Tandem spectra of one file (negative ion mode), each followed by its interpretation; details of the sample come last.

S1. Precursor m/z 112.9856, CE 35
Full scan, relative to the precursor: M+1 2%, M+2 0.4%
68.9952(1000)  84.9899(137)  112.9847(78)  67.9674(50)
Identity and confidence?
Composition C2F3O2-; not identified further. Likely class: Carboxylic acids and derivatives. Confidence 0.99. It comes off at 10.2 min.
Peak assignments: m/z 112.9847 C2F3O2- precursor; m/z 84.9899 CF3O- (loss of CO); m/z 68.9952 CF3- (loss of CO2)

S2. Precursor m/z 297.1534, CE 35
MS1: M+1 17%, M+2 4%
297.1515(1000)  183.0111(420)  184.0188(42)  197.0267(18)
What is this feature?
Ion C16H25O3S-, likely [M-H]- of C16H26O3S; structure open. Likely class: Benzene and substituted derivatives. Confidence 1.00. It comes off at 10.2 min.
Peak assignments: m/z 297.1515 C16H25O3S- precursor; m/z 197.0267 C9H9O3S- (loss of C7H16); m/z 183.0111 C8H7O3S- (loss of C8H18)
Candidates for C16H26O3S [M-H]-, with the chance of each: 19% 4-decan-3-ylbenzenesulfonic acid, CCCCCCCC(CC)c1ccc(S(=O)(=O)O)cc1; 7% 4-decan-2-ylbenzenesulfonic acid, CCCCCCCCC(C)c1ccc(S(=O)(=O)O)cc1; 5% 4-decylbenzenesulfonic acid, CCCCCCCCCCc1ccc(S(=O)(=O)O)cc1; 4% 4-decan-5-ylbenzenesulfonic acid, CCCCCC(CCCC)c1ccc(S(=O)(=O)O)cc1; 4% C10-LAS, CCCCCCC(CCC)c1ccc(S(=O)(=O)O)cc1; 61% none of these

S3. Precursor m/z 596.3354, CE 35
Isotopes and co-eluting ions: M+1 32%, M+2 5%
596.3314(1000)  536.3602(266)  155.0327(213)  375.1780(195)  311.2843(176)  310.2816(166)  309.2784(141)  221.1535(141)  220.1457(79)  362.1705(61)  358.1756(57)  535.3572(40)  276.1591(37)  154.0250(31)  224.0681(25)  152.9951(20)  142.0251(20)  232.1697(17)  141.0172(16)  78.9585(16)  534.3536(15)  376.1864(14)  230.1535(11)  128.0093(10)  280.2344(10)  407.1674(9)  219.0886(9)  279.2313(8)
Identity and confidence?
Unknown. It comes off at 10.2 min.

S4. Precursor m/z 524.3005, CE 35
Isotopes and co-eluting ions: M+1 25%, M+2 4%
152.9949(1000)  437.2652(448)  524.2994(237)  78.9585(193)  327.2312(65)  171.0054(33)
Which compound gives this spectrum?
LPS 18:0, C24H48NO9P, [M-H]- (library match). The spectrum gives chain length, not branching or attachment site. Class: lysophosphatidylserine. It comes off at 10.2 min.
Peak assignments: m/z 524.2994 C24H47NO9P- precursor; m/z 437.2652 C21H42O7P- (loss of C3H5NO2); m/z 171.0054 C3H8O6P-; m/z 152.9949 C3H6O5P-; m/z 78.9585 O3P-

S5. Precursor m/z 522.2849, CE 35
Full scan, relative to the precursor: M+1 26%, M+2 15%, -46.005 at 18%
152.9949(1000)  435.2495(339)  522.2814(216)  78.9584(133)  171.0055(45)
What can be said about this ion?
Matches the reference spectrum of LPS 18:1: C24H46NO9P, ion [M-H]-. The chain is known only by its carbons and double bonds. Compound class: lysophosphatidylserine. It comes off at 10.2 min.
Peak assignments: m/z 522.2814 C24H45NO9P- precursor; m/z 435.2495 C21H40O7P- (loss of C3H5NO2); m/z 171.0055 C3H8O6P-; m/z 152.9949 C3H6O5P-; m/z 78.9584 O3P-

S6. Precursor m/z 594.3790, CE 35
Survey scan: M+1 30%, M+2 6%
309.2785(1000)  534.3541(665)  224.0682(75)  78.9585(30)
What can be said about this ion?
Fragments are those of a lysophosphatidylcholine. Mass fits LPC 20:1, C28H56NO7P, as [M+HCOO]-. It comes off at 10.2 min.
Peak assignments: m/z 534.3541 C27H53NO7P- (loss of C2H4O2); m/z 309.2785 C20H37O2-; m/z 224.0682 C7H15NO5P-

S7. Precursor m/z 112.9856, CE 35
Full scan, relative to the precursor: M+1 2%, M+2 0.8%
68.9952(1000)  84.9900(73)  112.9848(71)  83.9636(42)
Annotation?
Composition C2F3O2-; not identified further. Likely class: Carboxylic acids and derivatives. Confidence 0.96. It comes off at 10.2 min.
Peak assignments: m/z 112.9848 C2F3O2- precursor; m/z 84.9900 CF3O- (loss of CO); m/z 68.9952 CF3- (loss of CO2)

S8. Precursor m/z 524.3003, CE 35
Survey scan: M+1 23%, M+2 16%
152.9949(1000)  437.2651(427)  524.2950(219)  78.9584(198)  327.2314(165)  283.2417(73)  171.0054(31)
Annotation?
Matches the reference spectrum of LPS 18:0: C24H48NO9P, ion [M-H]-. Class: lysophosphatidylserine. It comes off at 10.3 min.
Peak assignments: m/z 524.2950 C24H47NO9P- precursor; m/z 437.2651 C21H42O7P- (loss of C3H5NO2); m/z 171.0054 C3H8O6P-; m/z 152.9949 C3H6O5P-; m/z 78.9584 O3P-

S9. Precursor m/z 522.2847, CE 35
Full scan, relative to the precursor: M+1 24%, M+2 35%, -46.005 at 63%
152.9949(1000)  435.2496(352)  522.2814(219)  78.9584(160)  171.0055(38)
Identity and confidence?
C24H46NO9P, seen as [M-H]-: LPS 18:1. Class: lysophosphatidylserine. It comes off at 10.3 min.
Peak assignments: m/z 522.2814 C24H45NO9P- precursor; m/z 435.2496 C21H40O7P- (loss of C3H5NO2); m/z 171.0055 C3H8O6P-; m/z 152.9949 C3H6O5P-; m/z 78.9584 O3P-

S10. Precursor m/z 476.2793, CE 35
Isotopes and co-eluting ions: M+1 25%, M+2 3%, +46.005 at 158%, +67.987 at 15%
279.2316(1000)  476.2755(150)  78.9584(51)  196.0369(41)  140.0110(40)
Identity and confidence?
LPE 18:2, C23H44NO7P, [M-H]-; lysophosphatidylethanolamine by its class-specific fragments. It comes off at 10.3 min.
Peak assignments: m/z 476.2755 C23H43NO7P- precursor; m/z 279.2316 C18H31O2- (loss of C5H12NO5P); m/z 196.0369 C5H11NO5P-; m/z 140.0110 C2H7NO4P-; m/z 78.9584 O3P-

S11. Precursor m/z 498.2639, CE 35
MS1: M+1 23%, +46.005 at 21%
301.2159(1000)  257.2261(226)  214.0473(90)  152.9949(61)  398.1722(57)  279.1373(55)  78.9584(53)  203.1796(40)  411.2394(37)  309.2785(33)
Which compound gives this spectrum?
lysophosphatidylethanolamine; LPE 20:5; C25H42NO7P; [M-H]-. It comes off at 10.3 min.
Peak assignments: m/z 398.1722 C19H29NO6P- (loss of C6H12O); m/z 301.2159 C20H29O2- (loss of C5H12NO5P); m/z 257.2261 C19H29-; m/z 214.0473 C5H13NO6P-; m/z 152.9949 C3H6O5P-; m/z 78.9584 O3P-

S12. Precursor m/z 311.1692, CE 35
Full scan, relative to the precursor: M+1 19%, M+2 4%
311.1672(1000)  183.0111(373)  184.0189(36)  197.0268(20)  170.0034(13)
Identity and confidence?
Composition C17H27O3S-; not identified further. Likely class: Benzene and substituted derivatives. Confidence 1.00. It comes off at 10.3 min.
Peak assignments: m/z 311.1672 C17H27O3S- precursor; m/z 197.0268 C9H9O3S- (loss of C8H18); m/z 183.0111 C8H7O3S- (loss of C9H20)

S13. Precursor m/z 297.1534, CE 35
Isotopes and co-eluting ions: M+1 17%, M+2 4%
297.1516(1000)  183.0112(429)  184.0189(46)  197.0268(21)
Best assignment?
Composition C16H25O3S-; not identified further. Likely class: Benzene and substituted derivatives. Confidence 1.00. It comes off at 10.3 min.
Peak assignments: m/z 297.1516 C16H25O3S- precursor; m/z 197.0268 C9H9O3S- (loss of C7H16); m/z 184.0189 C8H8O3S-•; m/z 183.0112 C8H7O3S- (loss of C8H18)

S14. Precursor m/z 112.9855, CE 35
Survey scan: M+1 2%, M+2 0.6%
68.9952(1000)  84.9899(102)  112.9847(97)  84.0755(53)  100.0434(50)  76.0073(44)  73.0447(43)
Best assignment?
Composition C2F3O2-; not identified further. Likely class: Carboxylic acids and derivatives. Confidence 0.99. It comes off at 10.3 min.
Peak assignments: m/z 112.9847 C2F3O2- precursor; m/z 84.9899 CF3O- (loss of CO); m/z 68.9952 CF3- (loss of CO2)

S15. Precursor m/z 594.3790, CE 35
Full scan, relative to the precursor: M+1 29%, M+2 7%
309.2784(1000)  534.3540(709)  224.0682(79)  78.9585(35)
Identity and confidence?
[M+HCOO]- of LPC 20:1, C28H56NO7P (rule-based lipid annotation). It comes off at 10.3 min.
Peak assignments: m/z 534.3540 C27H53NO7P- (loss of C2H4O2); m/z 309.2784 C20H37O2-; m/z 224.0682 C7H15NO5P-

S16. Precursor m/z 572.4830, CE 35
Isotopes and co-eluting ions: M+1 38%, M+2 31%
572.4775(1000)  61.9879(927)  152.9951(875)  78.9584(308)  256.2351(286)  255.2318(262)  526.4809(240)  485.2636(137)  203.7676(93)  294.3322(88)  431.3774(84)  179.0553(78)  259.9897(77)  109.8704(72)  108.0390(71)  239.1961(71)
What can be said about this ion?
Unassigned. It comes off at 10.3 min.

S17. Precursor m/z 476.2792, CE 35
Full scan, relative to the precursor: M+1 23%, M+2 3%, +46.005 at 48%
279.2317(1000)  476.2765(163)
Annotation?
Lipid: LPE 18:2 (C23H44NO7P, [M-H]-). It comes off at 10.4 min.
Peak assignments: m/z 476.2765 C23H43NO7P- precursor; m/z 279.2317 C18H31O2- (loss of C5H12NO5P)

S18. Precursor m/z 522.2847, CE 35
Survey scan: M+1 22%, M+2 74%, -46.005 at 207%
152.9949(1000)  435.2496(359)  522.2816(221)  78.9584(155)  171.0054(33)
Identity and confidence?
C24H46NO9P, seen as [M-H]-: LPS 18:1. Double-bond position and branching are not determined. Compound class: lysophosphatidylserine. It comes off at 10.4 min.
Peak assignments: m/z 522.2816 C24H45NO9P- precursor; m/z 435.2496 C21H40O7P- (loss of C3H5NO2); m/z 171.0054 C3H8O6P-; m/z 152.9949 C3H6O5P-; m/z 78.9584 O3P-

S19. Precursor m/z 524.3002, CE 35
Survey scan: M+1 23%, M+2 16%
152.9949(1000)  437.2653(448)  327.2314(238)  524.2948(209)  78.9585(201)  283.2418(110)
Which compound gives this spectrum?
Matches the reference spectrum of LPS 18:0: C24H48NO9P, ion [M-H]-. Compound class: lysophosphatidylserine. It comes off at 10.4 min.
Peak assignments: m/z 524.2948 C24H47NO9P- precursor; m/z 437.2653 C21H42O7P- (loss of C3H5NO2); m/z 152.9949 C3H6O5P-; m/z 78.9585 O3P-

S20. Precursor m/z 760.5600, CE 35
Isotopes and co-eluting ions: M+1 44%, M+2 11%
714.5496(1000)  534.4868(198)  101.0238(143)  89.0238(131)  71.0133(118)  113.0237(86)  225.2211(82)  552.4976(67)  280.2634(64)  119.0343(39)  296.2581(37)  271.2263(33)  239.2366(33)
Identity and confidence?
Lipid HexCer 34:1;O3 (C40H77NO9, [M+HCOO]-); chains and positions are not fixed. Confidence 0.96. It comes off at 10.4 min.
Peak assignments: m/z 714.5496 C40H76NO9- (loss of CH2O2); m/z 552.4976 C34H66NO4-; m/z 534.4868 C34H64NO3-; m/z 280.2634 C18H34NO-; m/z 225.2211 C15H29O-; m/z 113.0237 C5H5O3-; m/z 101.0238 C4H5O3-; m/z 89.0238 C3H5O3-; m/z 71.0133 C3H3O2-

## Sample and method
Source: Homo sapiens
Mass spectrometer: Thermo Fusion Tribrid Orbitrap
This injection: treatment: before FMT-AID; material: colon biopsy; clinical group: ulcerative colitis; factor: Pre-FMT; chromatography: Reversed phase; ACQUITY UPLC CSH C18 (100 x 1 mm, 1.7 um); sample source: Biopsy
Title: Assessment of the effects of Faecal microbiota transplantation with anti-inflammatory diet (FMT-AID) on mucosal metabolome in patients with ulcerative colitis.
